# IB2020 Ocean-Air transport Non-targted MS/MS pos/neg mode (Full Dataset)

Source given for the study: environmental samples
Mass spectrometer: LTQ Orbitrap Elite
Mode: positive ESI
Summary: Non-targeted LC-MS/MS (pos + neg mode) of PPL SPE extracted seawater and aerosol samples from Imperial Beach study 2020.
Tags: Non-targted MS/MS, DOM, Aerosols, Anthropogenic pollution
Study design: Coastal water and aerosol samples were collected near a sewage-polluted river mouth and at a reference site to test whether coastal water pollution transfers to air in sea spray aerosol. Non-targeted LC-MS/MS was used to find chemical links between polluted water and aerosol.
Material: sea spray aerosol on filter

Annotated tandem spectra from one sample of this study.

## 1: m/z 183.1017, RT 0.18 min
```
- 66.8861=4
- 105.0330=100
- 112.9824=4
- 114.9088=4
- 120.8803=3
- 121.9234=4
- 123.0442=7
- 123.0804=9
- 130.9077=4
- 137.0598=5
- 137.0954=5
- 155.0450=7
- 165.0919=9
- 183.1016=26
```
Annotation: C10H15O3+; most likely C10H14O3 as [M+H]+. No structure assigned. Estimated probability 0.95.

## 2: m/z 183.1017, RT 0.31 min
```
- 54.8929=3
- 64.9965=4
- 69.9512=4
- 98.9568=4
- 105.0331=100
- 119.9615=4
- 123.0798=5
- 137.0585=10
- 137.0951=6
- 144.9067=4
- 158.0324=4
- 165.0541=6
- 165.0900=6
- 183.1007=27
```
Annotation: C10H15O3+; most likely C10H14O3 as [M+H]+. No structure assigned. Estimated probability 0.95.

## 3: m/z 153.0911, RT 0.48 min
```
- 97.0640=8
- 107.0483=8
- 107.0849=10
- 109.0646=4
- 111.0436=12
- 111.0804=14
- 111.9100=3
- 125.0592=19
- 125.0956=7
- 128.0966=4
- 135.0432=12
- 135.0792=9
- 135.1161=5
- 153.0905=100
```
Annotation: Composition C9H13O2+; not identified further. Estimated probability 1.00.

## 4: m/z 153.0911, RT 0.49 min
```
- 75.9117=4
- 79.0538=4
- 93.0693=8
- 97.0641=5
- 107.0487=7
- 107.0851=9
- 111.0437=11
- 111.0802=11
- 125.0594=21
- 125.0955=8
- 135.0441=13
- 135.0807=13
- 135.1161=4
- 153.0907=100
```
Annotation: Composition C9H13O2+; not identified further. Estimated probability 1.00.

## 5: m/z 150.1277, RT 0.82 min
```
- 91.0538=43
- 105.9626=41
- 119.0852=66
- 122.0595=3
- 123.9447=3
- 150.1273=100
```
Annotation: Composition C10H16N+; not identified further. Likely class: Benzene and substituted derivatives. Estimated probability 1.00.

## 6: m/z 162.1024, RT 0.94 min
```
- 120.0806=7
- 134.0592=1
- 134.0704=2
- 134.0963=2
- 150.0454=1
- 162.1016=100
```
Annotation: Composition C9H12N3+; not identified further. Estimated probability 0.98.

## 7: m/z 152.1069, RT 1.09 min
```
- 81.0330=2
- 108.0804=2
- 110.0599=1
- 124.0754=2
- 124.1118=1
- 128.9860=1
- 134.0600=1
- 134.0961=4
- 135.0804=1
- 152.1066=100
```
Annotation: Composition C9H14NO+; not identified further. Estimated probability 1.00.
Possible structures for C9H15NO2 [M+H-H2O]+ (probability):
- 2-(2,3,5,6,7,8-hexahydro-1H-pyrrolizin-1-yl)acetic acid, O=C(O)CC1CCN2CCCC12: 0.16
- none of these: 0.84

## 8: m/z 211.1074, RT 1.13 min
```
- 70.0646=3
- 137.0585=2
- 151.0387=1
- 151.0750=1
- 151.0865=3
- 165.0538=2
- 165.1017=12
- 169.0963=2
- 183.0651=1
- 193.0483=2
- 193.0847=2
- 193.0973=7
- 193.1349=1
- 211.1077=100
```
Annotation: Composition C10H15N2O3+; not identified further. Likely class: Carboxylic acids and derivatives. Estimated probability 0.99.
Possible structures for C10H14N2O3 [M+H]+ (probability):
- Cyclic-Pro-hyp, O=C1C2CC(O)CN2C(=O)C2CCCN12: 0.07
- Pelopurin A, O=C1C2CCCN2C(=O)C2(O)CCCN12: 0.06
- none of these: 0.87

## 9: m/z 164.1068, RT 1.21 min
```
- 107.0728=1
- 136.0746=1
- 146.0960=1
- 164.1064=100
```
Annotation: C10H14NO+; most likely C10H13NO as [M+H]+. No structure assigned. Estimated probability 0.90.
Possible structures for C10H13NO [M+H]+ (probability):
- N-(2-ethylphenyl)acetamide, CCc1ccccc1NC(C)=O: 0.08
- CCc1ccc(C2OC2C)nc1 (in silico): 0.06
- N-(2-ethyl-6-methylphenyl)formamide, CCc1cccc(C)c1NC=O (in silico): 0.03
- none of these: 0.83

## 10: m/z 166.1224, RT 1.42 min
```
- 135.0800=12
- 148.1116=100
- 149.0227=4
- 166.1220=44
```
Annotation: Composition C10H16NO+; not identified further. Estimated probability 1.00.

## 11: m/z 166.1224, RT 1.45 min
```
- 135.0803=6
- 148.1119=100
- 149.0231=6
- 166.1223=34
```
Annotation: Composition C10H16NO+; not identified further. Likely class: Benzene and substituted derivatives. Estimated probability 1.00.

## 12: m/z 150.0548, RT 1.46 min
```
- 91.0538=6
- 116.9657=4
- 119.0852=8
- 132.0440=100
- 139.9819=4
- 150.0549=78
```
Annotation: Composition C8H8NO2+; not identified further. Estimated probability 0.99.

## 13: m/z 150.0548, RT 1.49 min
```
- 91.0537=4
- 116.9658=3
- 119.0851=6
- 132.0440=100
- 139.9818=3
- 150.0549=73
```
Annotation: Composition C8H8NO2+; not identified further. Estimated probability 0.99.

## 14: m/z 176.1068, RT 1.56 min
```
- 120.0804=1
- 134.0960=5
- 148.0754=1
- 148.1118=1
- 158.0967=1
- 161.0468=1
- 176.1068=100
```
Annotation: Composition C11H14NO+; not identified further. Estimated probability 1.00.

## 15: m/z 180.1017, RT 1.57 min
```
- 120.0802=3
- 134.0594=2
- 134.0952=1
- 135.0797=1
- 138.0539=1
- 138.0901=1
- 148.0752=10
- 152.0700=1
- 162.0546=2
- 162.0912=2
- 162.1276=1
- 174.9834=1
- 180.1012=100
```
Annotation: C10H14NO2+; most likely C10H13NO2 as [M+H]+. No structure assigned. Estimated probability 0.76.

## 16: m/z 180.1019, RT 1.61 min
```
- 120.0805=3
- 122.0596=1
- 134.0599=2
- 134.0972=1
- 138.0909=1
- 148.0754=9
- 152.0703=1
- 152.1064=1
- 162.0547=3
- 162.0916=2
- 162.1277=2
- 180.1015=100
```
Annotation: Composition C10H14NO2+; not identified further. Estimated probability 0.99.

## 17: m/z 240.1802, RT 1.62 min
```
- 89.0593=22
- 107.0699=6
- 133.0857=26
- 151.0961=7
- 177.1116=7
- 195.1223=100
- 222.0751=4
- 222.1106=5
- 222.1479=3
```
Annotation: C10H26NO5+; most likely C10H22O5 as [M+NH4]+. No structure assigned. Likely class: Organooxygen compounds. Estimated probability 0.94.
Possible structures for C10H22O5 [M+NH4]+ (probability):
- 3,6,9,12-Tetraoxatetradecan-1-ol, CCOCCOCCOCCOCCO: 0.43
- none of these: 0.57

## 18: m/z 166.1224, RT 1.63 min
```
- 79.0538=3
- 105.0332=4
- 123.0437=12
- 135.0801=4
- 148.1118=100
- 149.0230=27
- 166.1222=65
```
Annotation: Composition C10H16NO+; not identified further. Likely class: Benzene and substituted derivatives. Estimated probability 1.00.

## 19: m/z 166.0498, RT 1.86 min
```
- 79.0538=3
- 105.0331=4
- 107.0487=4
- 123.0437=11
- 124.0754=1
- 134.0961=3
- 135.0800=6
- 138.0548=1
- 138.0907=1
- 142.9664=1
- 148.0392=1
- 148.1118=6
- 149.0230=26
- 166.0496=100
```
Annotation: Composition C8H8NO3+; not identified further. Estimated probability 1.00.

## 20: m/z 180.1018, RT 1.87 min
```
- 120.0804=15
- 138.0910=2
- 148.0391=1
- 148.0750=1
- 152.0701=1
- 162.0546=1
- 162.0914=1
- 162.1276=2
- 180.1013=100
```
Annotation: Composition C10H14NO2+; not identified further. Estimated probability 1.00.
